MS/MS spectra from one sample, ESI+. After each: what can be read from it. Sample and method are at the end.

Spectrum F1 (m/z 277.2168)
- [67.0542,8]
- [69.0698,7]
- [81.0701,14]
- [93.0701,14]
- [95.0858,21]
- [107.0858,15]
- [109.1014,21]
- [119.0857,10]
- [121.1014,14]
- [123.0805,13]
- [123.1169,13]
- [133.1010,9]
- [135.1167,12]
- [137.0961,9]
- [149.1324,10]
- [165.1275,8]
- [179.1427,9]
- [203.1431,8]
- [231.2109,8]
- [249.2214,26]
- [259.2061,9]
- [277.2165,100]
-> Ion formula C18H29O2+; adduct and structure open. (p = 1.00). RT 10.0 min.
Assigned peaks: 67.0542 C5H7+; 69.0698 C5H9+; 81.0701 C6H9+; 93.0701 C7H9+; 95.0858 C7H11+; 107.0858 C8H11+; 109.1014 C8H13+; 119.0857 C9H11+; 123.1169 C9H15+; 133.1010 C10H13+; 135.1167 C10H15+; 137.0961 C9H13O+; 149.1324 C11H17+; 165.1275 C11H17O+; 179.1427 C12H19O+; 203.1431 C14H19O+; 231.2109 C17H27+; 249.2214 C17H29O+; 259.2061 C18H27O+; 277.2165 C18H29O2+ (precursor)

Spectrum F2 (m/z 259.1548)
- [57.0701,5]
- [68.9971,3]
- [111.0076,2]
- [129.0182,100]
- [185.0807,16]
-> Likely formula C13H22O5 ([M+H]+, ion C13H23O5+). Likely class: Keto acids and derivatives. (p = 0.95). RT 9.7 min.
Ranked candidates for C13H22O5 [M+H]+: bis(2-methylpropyl) 3-oxopentanedioate, CC(C)COC(=O)CC(=O)CC(=O)OCC(C)C (0.13); dibutyl 3-oxopentanedioate, CCCCOC(=O)CC(=O)CC(=O)OCCCC (0.08); dibutyl 2-acetylpropanedioate, CCCCOC(=O)C(C(C)=O)C(=O)OCCCC (0.06); bis(2-methylpropyl) 2-acetylpropanedioate, CC(=O)C(C(=O)OCC(C)C)C(=O)OCC(C)C (0.05); not listed (0.68)
Assigned peaks: 57.0701 C4H9+; 129.0182 C5H5O4+; 185.0807 C9H13O4+

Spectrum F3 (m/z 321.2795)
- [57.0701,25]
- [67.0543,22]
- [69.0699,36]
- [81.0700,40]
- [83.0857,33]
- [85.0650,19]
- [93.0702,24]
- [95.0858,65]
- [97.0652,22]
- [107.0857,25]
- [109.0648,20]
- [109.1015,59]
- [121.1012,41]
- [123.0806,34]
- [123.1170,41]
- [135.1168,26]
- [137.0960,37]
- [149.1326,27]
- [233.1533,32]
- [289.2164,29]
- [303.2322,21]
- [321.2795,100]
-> Ion formula C21H37O2+; adduct and structure open. (p = 0.99). RT 10.2 min.
Assigned peaks: 57.0701 C4H9+; 67.0543 C5H7+; 69.0699 C5H9+; 81.0700 C6H9+; 83.0857 C6H11+; 85.0650 C5H9O+; 93.0702 C7H9+; 95.0858 C7H11+; 97.0652 C6H9O+; 107.0857 C8H11+; 109.0648 C7H9O+; 109.1015 C8H13+; 123.1170 C9H15+; 135.1168 C10H15+; 137.0960 C9H13O+; 149.1326 C11H17+; 321.2795 C21H37O2+ (precursor)

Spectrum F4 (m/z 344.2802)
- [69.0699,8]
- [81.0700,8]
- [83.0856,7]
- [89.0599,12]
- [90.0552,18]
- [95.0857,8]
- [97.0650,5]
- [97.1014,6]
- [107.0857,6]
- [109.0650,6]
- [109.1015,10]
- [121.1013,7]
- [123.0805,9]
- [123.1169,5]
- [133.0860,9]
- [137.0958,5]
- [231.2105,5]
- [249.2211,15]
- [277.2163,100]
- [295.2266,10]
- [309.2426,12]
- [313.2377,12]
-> Ion formula C19H38NO4+; adduct and structure open. (p = 1.00). RT 10.0 min.
Assigned peaks: 69.0699 C5H9+; 81.0700 C6H9+; 83.0856 C6H11+; 95.0857 C7H11+; 97.0650 C6H9O+; 97.1014 C7H13+; 107.0857 C8H11+; 109.0650 C7H9O+; 109.1015 C8H13+; 123.1169 C9H15+; 137.0958 C9H13O+; 231.2105 C17H27+; 249.2211 C17H29O+; 277.2163 C18H29O2+; 295.2266 C18H31O3+; 309.2426 C19H33O3+; 313.2377 C18H33O4+

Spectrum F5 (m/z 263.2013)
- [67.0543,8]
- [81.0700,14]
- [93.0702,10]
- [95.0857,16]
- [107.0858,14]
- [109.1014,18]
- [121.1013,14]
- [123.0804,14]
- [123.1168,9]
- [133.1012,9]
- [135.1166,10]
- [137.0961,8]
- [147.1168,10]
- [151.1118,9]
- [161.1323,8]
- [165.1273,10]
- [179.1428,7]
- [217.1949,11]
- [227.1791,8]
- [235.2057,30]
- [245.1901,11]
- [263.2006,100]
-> Ion formula C17H27O2+; adduct and structure open. (p = 1.00). RT 9.7 min.
Assigned peaks: 67.0543 C5H7+; 81.0700 C6H9+; 93.0702 C7H9+; 95.0857 C7H11+; 107.0858 C8H11+; 109.1014 C8H13+; 123.1168 C9H15+; 133.1012 C10H13+; 135.1166 C10H15+; 137.0961 C9H13O+; 147.1168 C11H15+; 151.1118 C10H15O+; 161.1323 C12H17+; 165.1273 C11H17O+; 179.1428 C12H19O+; 217.1949 C16H25+; 227.1791 C17H23+; 235.2057 C16H27O+; 245.1901 C17H25O+; 263.2006 C17H27O2+ (precursor)

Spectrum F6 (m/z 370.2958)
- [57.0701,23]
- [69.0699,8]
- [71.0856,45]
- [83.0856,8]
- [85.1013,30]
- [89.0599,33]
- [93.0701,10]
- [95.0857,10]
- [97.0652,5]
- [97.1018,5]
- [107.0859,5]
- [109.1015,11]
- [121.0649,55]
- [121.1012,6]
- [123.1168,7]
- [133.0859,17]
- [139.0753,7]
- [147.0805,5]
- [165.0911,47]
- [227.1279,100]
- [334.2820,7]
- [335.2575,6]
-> Likely formula C21H36O4 ([M+NH4]+, ion C21H40NO4+). Likely class: Phenol ethers. (p = 0.93). RT 10.0 min.
Ranked candidates for C21H36O4 [M+NH4]+: CCCCCCC(C)(C)c1ccc(OCCOCCOCCO)cc1 (0.30); not listed (0.70)
Assigned peaks: 57.0701 C4H9+; 69.0699 C5H9+; 71.0856 C5H11+; 83.0856 C6H11+; 85.1013 C6H13+; 93.0701 C7H9+; 95.0857 C7H11+; 97.0652 C6H9O+; 97.1018 C7H13+; 107.0859 C8H11+; 109.1015 C8H13+; 121.0649 C8H9O+; 123.1168 C9H15+; 139.0753 C8H11O2+; 147.0805 C10H11O+; 165.0911 C10H13O2+; 227.1279 C12H19O4+; 335.2575 C21H35O3+

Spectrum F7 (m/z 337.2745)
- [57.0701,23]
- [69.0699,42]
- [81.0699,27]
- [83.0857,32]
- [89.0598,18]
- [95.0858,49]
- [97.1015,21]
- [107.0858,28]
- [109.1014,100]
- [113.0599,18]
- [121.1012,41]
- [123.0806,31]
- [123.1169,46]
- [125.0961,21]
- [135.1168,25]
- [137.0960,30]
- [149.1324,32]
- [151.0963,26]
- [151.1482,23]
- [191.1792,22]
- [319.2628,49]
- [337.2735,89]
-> Ion formula C21H37O3+; adduct and structure open. (p = 0.99). RT 9.9 min.
Assigned peaks: 57.0701 C4H9+; 69.0699 C5H9+; 81.0699 C6H9+; 83.0857 C6H11+; 95.0858 C7H11+; 97.1015 C7H13+; 107.0858 C8H11+; 109.1014 C8H13+; 113.0599 C6H9O2+; 123.1169 C9H15+; 125.0961 C8H13O+; 135.1168 C10H15+; 137.0960 C9H13O+; 149.1324 C11H17+; 151.1482 C11H19+; 191.1792 C14H23+; 319.2628 C21H35O2+; 337.2735 C21H37O3+ (precursor)

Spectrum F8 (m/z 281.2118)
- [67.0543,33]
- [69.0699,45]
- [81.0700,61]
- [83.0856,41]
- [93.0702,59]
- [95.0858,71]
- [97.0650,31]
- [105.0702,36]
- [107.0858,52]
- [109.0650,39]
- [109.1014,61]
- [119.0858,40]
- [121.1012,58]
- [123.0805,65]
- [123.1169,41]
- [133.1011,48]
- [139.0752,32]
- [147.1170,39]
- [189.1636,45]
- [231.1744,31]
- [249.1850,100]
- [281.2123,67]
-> Ion formula C17H29O3+; adduct and structure open. Likely class: Fatty Acyls. (p = 1.00). RT 10.0 min.
Assigned peaks: 67.0543 C5H7+; 69.0699 C5H9+; 81.0700 C6H9+; 83.0856 C6H11+; 93.0702 C7H9+; 95.0858 C7H11+; 97.0650 C6H9O+; 105.0702 C8H9+; 107.0858 C8H11+; 109.0650 C7H9O+; 109.1014 C8H13+; 119.0858 C9H11+; 123.1169 C9H15+; 133.1011 C10H13+; 139.0752 C8H11O2+; 147.1170 C11H15+; 189.1636 C14H21+; 231.1744 C16H23O+; 249.1850 C16H25O2+; 281.2123 C17H29O3+ (precursor)

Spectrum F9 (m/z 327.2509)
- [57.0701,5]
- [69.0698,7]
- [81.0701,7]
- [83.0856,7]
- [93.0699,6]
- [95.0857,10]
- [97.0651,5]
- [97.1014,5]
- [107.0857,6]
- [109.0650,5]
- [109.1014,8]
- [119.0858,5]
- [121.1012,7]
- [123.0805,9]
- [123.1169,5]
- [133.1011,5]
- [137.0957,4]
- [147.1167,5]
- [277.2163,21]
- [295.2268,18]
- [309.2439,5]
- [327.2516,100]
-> Likely formula C19H34O4 ([M+H]+, ion C19H35O4+). (p = 0.93). RT 9.9 min.
Assigned peaks: 57.0701 C4H9+; 69.0698 C5H9+; 81.0701 C6H9+; 83.0856 C6H11+; 93.0699 C7H9+; 95.0857 C7H11+; 97.0651 C6H9O+; 97.1014 C7H13+; 107.0857 C8H11+; 109.0650 C7H9O+; 109.1014 C8H13+; 119.0858 C9H11+; 123.1169 C9H15+; 133.1011 C10H13+; 137.0957 C9H13O+; 147.1167 C11H15+; 277.2163 C18H29O2+; 295.2268 C18H31O3+; 309.2439 C19H33O3+; 327.2516 C19H35O4+ (precursor)

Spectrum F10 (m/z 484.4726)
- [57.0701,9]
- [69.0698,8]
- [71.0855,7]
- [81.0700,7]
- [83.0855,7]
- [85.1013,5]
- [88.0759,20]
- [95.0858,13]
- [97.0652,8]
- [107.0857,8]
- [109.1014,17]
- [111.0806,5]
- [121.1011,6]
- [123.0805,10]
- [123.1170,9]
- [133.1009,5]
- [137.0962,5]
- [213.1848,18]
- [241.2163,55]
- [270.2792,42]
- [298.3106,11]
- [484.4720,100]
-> Ion formula C30H62NO3+; adduct and structure open. (p = 0.93). RT 10.1 min.
Assigned peaks: 57.0701 C4H9+; 69.0698 C5H9+; 71.0855 C5H11+; 81.0700 C6H9+; 83.0855 C6H11+; 85.1013 C6H13+; 88.0759 C4H10NO+; 95.0858 C7H11+; 97.0652 C6H9O+; 107.0857 C8H11+; 109.1014 C8H13+; 111.0806 C7H11O+; 123.1170 C9H15+; 133.1009 C10H13+; 137.0962 C9H13O+; 213.1848 C13H25O2+; 241.2163 C15H29O2+; 270.2792 C17H36NO+; 298.3106 C19H40NO+; 484.4720 C30H62NO3+ (precursor)

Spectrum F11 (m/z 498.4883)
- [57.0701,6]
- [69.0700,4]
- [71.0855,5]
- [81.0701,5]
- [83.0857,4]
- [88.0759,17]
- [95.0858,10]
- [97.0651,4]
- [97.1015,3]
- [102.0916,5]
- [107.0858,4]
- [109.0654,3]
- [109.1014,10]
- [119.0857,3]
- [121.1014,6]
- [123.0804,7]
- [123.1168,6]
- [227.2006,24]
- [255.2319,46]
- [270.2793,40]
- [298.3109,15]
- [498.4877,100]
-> Formula only (level 4): ion C31H64NO3+; adduct uncertain. RT 10.2 min.
Assigned peaks: 57.0701 C4H9+; 69.0700 C5H9+; 71.0855 C5H11+; 81.0701 C6H9+; 83.0857 C6H11+; 88.0759 C4H10NO+; 95.0858 C7H11+; 97.0651 C6H9O+; 97.1015 C7H13+; 102.0916 C5H12NO+; 107.0858 C8H11+; 109.0654 C7H9O+; 109.1014 C8H13+; 119.0857 C9H11+; 123.1168 C9H15+; 227.2006 C14H27O2+; 255.2319 C16H31O2+; 270.2793 C17H36NO+; 298.3109 C19H40NO+; 498.4877 C31H64NO3+ (precursor)

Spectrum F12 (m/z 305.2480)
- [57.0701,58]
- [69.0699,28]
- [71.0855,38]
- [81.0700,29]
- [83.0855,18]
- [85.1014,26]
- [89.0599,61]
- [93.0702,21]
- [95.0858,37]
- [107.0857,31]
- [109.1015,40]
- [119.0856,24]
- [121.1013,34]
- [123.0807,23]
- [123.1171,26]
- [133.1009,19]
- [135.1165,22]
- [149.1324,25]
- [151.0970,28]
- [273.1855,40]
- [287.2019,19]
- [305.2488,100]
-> Ion formula C20H33O2+; adduct and structure open. (p = 1.00). RT 9.7 min.
Assigned peaks: 57.0701 C4H9+; 69.0699 C5H9+; 71.0855 C5H11+; 81.0700 C6H9+; 83.0855 C6H11+; 85.1014 C6H13+; 93.0702 C7H9+; 95.0858 C7H11+; 107.0857 C8H11+; 109.1015 C8H13+; 119.0856 C9H11+; 123.1171 C9H15+; 133.1009 C10H13+; 135.1165 C10H15+; 149.1324 C11H17+; 305.2488 C20H33O2+ (precursor)

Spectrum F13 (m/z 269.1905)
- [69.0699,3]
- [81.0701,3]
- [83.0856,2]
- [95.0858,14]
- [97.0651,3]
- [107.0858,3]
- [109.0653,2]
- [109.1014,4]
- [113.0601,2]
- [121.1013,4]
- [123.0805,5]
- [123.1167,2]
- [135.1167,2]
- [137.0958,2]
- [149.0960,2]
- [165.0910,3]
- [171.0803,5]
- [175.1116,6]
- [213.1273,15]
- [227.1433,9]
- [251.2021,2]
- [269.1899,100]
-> Ion formula C19H25O+; adduct and structure open. (p = 0.99). RT 10.1 min.
Assigned peaks: 69.0699 C5H9+; 81.0701 C6H9+; 83.0856 C6H11+; 95.0858 C7H11+; 97.0651 C6H9O+; 107.0858 C8H11+; 109.0653 C7H9O+; 109.1014 C8H13+; 123.1167 C9H15+; 135.1167 C10H15+; 137.0958 C9H13O+; 149.0960 C10H13O+; 171.0803 C12H11O+; 175.1116 C12H15O+; 213.1273 C15H17O+; 227.1433 C16H19O+; 269.1899 C19H25O+ (precursor)

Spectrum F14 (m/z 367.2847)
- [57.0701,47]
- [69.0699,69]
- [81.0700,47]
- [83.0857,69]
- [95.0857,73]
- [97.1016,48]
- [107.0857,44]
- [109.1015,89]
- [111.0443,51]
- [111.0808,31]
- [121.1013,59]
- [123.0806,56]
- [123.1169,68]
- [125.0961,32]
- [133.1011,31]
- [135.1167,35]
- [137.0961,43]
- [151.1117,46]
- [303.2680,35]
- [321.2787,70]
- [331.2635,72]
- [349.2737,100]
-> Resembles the [M+H-H2O]+ spectrum of 8-hydroxy-8-(3-octyloxiran-2-yl)octanoic acid (CCCCCCCCC1OC1C(O)CCCCCCC(=O)O, m/z 297.2424); the precursor differs by +C4H6O. That gives C22H39O4+. The scaffold is a hypothesis. RT 9.7 min.
Assigned peaks: 57.0701 C4H9+; 69.0699 C5H9+; 81.0700 C6H9+; 83.0857 C6H11+; 95.0857 C7H11+; 97.1016 C7H13+; 107.0857 C8H11+; 109.1015 C8H13+; 111.0808 C7H11O+; 123.1169 C9H15+; 125.0961 C8H13O+; 135.1167 C10H15+; 137.0961 C9H13O+; 151.1117 C10H15O+; 303.2680 C21H35O+; 321.2787 C21H37O2+; 331.2635 C22H35O2+; 349.2737 C22H37O3+

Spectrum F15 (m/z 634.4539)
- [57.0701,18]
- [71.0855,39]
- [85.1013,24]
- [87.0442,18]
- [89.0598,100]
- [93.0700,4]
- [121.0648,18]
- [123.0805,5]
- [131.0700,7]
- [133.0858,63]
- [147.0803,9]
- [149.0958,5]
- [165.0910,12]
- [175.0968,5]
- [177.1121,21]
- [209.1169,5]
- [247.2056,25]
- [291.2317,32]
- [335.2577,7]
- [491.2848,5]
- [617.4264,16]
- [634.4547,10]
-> C33H60O10, seen as [M+NH4]+. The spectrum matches Nonoxynol-9, CCCCCCCCCc1ccc(OCCOCCOCCOCCOCCOCCOCCOCCOCCO)cc1 (MSI level 2). (Benzenoids > Phenol ethers). RT 9.8 min.
Assigned peaks: 57.0701 C4H9+ from *CCCC; 71.0855 C5H11+ from *CCCCC; 85.1013 C6H13+ from *CCCCCC; 87.0442 C4H7O2+; 89.0598 C4H9O2+ from *CCOCCO; 93.0700 C7H9+; 121.0648 C8H9O+; 131.0700 C6H11O3+; 133.0858 C6H13O3+ from *CCOCCOCCO; 147.0803 C10H11O+; 149.0958 C10H13O+; 165.0910 C10H13O2+; 175.0968 C8H15O4+; 177.1121 C8H17O4+ from *CCOCCOCCOCCO; 209.1169 C12H17O3+; 247.2056 C17H27O+ from *CCOc1ccc(CCCCCCCCC)cc1; 291.2317 C19H31O2+ from *CCOCCOc1ccc(CCCCCCCCC)cc1; 335.2577 C21H35O3+ from *CCOCCOCCOc1ccc(CCCCCCCCC)cc1; 491.2848 C24H43O10+ from *c1ccc(OCCOCCOCCOCCOCCOCCOCCOCCOCCO)cc1; 617.4264 C33H61O10+; 634.4547 C33H64NO10+ (precursor)

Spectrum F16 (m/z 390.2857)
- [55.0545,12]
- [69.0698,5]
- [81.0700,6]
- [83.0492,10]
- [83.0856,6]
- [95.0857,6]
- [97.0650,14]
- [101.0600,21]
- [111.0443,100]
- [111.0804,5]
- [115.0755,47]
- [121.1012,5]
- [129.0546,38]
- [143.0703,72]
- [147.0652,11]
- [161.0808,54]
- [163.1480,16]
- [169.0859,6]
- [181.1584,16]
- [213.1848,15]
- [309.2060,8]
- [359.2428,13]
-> Ion formula C20H40NO6+; adduct and structure open. Likely class: Fatty Acyls. (p = 1.00). RT 10.1 min.
Assigned peaks: 55.0545 C4H7+; 69.0698 C5H9+; 81.0700 C6H9+; 83.0492 C5H7O+; 83.0856 C6H11+; 95.0857 C7H11+; 97.0650 C6H9O+; 101.0600 C5H9O2+; 111.0443 C6H7O2+; 111.0804 C7H11O+; 115.0755 C6H11O2+; 129.0546 C6H9O3+; 143.0703 C7H11O3+; 147.0652 C6H11O4+; 161.0808 C7H13O4+; 163.1480 C12H19+; 169.0859 C9H13O3+; 181.1584 C12H21O+; 213.1848 C13H25O2+; 309.2060 C18H29O4+; 359.2428 C19H35O6+

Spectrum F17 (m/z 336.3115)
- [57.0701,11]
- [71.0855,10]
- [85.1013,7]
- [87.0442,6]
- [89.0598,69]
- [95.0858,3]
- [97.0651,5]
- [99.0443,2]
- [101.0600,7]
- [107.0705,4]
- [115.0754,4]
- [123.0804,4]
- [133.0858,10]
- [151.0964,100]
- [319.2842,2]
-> [M+NH4]+ of C18H38O4: Triethylene Glycol Monododecyl Ether, CCCCCCCCCCCCOCCOCCOCCO, or an isomer much like it. Likely class: Organooxygen compounds. (p = 0.91). RT 9.8 min.
Ranked candidates for C18H38O4 [M+NH4]+: Triethylene Glycol Monododecyl Ether, CCCCCCCCCCCCOCCOCCOCCO (0.38); 2-[2-(2-dodecan-2-yloxyethoxy)ethoxy]ethanol, CCCCCCCCCCC(C)OCCOCCOCCO (0.05); 2-[2-(2-dodecan-3-yloxyethoxy)ethoxy]ethanol, CCCCCCCCCC(CC)OCCOCCOCCO (0.04); not listed (0.53)
Assigned peaks: 57.0701 C4H9+; 71.0855 C5H11+; 85.1013 C6H13+; 87.0442 C4H7O2+; 97.0651 C6H9O+; 101.0600 C5H9O2+; 115.0754 C6H11O2+; 151.0964 C6H15O4+

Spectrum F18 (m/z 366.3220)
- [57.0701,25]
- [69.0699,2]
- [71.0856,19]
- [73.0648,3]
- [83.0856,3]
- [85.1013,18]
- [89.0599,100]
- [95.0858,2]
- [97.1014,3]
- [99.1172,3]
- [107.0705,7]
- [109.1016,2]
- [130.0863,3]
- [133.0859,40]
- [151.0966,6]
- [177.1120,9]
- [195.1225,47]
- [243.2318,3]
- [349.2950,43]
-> Likely formula C19H40O5 ([M+NH4]+, ion C19H44NO5+). Likely class: Organooxygen compounds. (p = 1.00). RT 9.9 min.
Ranked candidates for C19H40O5 [M+NH4]+: 2-[2-[2-(2-undecoxyethoxy)ethoxy]ethoxy]ethanol, CCCCCCCCCCCOCCOCCOCCOCCO (0.50); 2-[2-[2-[2-(9-methyldecoxy)ethoxy]ethoxy]ethoxy]ethanol, CC(C)CCCCCCCCOCCOCCOCCOCCO (0.04); not listed (0.46)
Assigned peaks: 57.0701 C4H9+; 71.0856 C5H11+; 85.1013 C6H13+; 107.0705 C4H11O3+; 151.0966 C6H15O4+; 195.1225 C8H19O5+; 349.2950 C19H41O5+

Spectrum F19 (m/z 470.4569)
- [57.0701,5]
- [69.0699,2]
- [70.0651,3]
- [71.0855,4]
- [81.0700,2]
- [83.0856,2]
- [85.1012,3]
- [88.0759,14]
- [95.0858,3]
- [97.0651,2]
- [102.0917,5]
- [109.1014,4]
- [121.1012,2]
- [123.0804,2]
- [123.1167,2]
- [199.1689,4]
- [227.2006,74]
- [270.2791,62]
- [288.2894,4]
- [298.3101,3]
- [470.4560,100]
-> Ion formula C29H60NO3+; adduct and structure open. (p = 0.91). RT 9.9 min.
Assigned peaks: 57.0701 C4H9+; 71.0855 C5H11+; 95.0858 C7H11+; 109.1014 C8H13+; 199.1689 C12H23O2+; 227.2006 C14H27O2+; 270.2791 C17H36NO+; 288.2894 C17H38NO2+; 298.3101 C19H40NO+; 470.4560 C29H60NO3+ (precursor)

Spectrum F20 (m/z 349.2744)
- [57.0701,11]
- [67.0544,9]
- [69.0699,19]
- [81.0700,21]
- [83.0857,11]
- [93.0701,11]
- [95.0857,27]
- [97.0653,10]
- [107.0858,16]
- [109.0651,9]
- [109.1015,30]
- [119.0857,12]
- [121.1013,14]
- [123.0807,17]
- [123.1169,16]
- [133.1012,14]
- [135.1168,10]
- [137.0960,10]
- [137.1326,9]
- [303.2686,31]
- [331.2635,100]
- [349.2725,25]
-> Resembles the [M+H-2H2O]+ spectrum of FA 18:2;O3 (m/z 293.2111); the precursor differs by +C4H8. That gives C22H37O3+. Treat the relationship as a lead only. RT 10.1 min.
Assigned peaks: 67.0544 C5H7+; 69.0699 C5H9+; 81.0700 C6H9+; 83.0857 C6H11+; 93.0701 C7H9+; 95.0857 C7H11+; 97.0653 C6H9O+; 107.0858 C8H11+; 109.0651 C7H9O+; 109.1015 C8H13+; 119.0857 C9H11+; 123.1169 C9H15+; 133.1012 C10H13+; 135.1168 C10H15+; 137.0960 C9H13O+; 137.1326 C10H17+; 303.2686 C21H35O+; 331.2635 C22H35O2+; 349.2725 C22H37O3+ (precursor)

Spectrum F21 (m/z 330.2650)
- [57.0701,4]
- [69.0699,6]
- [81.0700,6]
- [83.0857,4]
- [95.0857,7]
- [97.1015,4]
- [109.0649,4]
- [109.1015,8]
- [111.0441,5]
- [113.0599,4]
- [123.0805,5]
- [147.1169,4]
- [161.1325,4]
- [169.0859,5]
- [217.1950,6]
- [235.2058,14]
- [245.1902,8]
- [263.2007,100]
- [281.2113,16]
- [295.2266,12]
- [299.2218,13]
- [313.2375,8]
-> Ion formula C18H36NO4+; adduct and structure open. (p = 1.00). RT 9.7 min.
Assigned peaks: 69.0699 C5H9+; 81.0700 C6H9+; 83.0857 C6H11+; 95.0857 C7H11+; 109.1015 C8H13+; 111.0441 C6H7O2+; 113.0599 C6H9O2+; 147.1169 C11H15+; 161.1325 C12H17+; 169.0859 C9H13O3+; 217.1950 C16H25+; 235.2058 C16H27O+; 245.1902 C17H25O+; 263.2007 C17H27O2+; 281.2113 C17H29O3+; 295.2266 C18H31O3+; 299.2218 C17H31O4+; 313.2375 C18H33O4+

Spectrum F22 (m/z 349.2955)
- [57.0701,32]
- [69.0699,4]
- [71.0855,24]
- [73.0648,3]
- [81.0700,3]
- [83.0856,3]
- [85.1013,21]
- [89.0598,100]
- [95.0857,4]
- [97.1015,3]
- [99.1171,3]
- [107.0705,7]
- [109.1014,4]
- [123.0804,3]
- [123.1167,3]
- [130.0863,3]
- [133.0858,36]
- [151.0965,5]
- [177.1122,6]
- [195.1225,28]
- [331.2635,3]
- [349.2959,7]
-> Ion formula C19H41O5+; adduct and structure open. Likely class: Organooxygen compounds. (p = 1.00). RT 9.8 min.
Assigned peaks: 57.0701 C4H9+; 71.0855 C5H11+; 85.1013 C6H13+; 95.0857 C7H11+; 107.0705 C4H11O3+; 109.1014 C8H13+; 151.0965 C6H15O4+; 195.1225 C8H19O5+; 349.2959 C19H41O5+ (precursor)

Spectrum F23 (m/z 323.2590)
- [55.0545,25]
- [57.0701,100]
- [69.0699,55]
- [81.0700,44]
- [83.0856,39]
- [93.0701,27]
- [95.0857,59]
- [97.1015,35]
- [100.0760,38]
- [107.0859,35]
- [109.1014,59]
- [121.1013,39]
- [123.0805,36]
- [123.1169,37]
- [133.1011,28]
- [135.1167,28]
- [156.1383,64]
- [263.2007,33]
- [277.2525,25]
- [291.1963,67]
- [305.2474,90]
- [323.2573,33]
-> Ion formula C20H35O3+; adduct and structure open. (p = 0.99). RT 9.7 min.
Assigned peaks: 55.0545 C4H7+; 57.0701 C4H9+; 69.0699 C5H9+; 81.0700 C6H9+; 83.0856 C6H11+; 93.0701 C7H9+; 95.0857 C7H11+; 97.1015 C7H13+; 107.0859 C8H11+; 109.1014 C8H13+; 123.1169 C9H15+; 133.1011 C10H13+; 135.1167 C10H15+; 263.2007 C17H27O2+; 277.2525 C19H33O+; 305.2474 C20H33O2+; 323.2573 C20H35O3+ (precursor)

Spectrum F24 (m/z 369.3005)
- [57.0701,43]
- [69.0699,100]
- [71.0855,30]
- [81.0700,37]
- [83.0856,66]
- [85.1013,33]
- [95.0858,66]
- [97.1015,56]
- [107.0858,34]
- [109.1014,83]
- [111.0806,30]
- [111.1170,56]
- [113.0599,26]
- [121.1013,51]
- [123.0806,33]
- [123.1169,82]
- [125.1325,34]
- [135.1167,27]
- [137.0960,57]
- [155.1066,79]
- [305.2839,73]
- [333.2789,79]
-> Level 3: related to FA 18:2, with +C4H8O2 (+88.0524 Da). Likely C22H40O4, observed as [M+H]+. The scaffold is a hypothesis. RT 9.9 min.
Assigned peaks: 57.0701 C4H9+; 69.0699 C5H9+; 71.0855 C5H11+; 81.0700 C6H9+; 83.0856 C6H11+; 85.1013 C6H13+; 95.0858 C7H11+; 97.1015 C7H13+; 107.0858 C8H11+; 109.1014 C8H13+; 111.0806 C7H11O+; 111.1170 C8H15+; 123.1169 C9H15+; 125.1325 C9H17+; 135.1167 C10H15+; 137.0960 C9H13O+; 155.1066 C9H15O2+; 333.2789 C22H37O2+

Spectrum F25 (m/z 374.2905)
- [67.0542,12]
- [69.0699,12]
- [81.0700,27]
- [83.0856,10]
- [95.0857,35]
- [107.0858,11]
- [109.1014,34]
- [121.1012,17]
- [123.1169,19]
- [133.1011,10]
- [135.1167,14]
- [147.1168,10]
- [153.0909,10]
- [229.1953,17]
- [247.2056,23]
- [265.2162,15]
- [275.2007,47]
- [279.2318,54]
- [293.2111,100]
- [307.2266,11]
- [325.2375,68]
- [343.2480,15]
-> Likely formula C20H36O5 ([M+NH4]+, ion C20H40NO5+). (p = 0.97). RT 9.9 min.
Assigned peaks: 67.0542 C5H7+; 69.0699 C5H9+; 81.0700 C6H9+; 83.0856 C6H11+; 95.0857 C7H11+; 107.0858 C8H11+; 109.1014 C8H13+; 123.1169 C9H15+; 133.1011 C10H13+; 135.1167 C10H15+; 147.1168 C11H15+; 153.0909 C9H13O2+; 229.1953 C17H25+; 247.2056 C17H27O+; 265.2162 C17H29O2+; 275.2007 C18H27O2+; 279.2318 C18H31O2+; 293.2111 C18H29O3+; 307.2266 C19H31O3+; 325.2375 C19H33O4+; 343.2480 C19H35O5+

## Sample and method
Source given for the study: environmental samples
MS platform: Q Exactive
Preparation in this study: Seawater (200 L) filtered, acidified, solid phase extracted (PPL), eluted; analysed by LC-MS/MS in positive mode, data-dependent acquisition, Q Exactive.
Method: positive mode, MS2 DDA, Q Exactive
Setting: pier surface seawater
Material: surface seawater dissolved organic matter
Extract: solid phase extraction (PPL)
Project: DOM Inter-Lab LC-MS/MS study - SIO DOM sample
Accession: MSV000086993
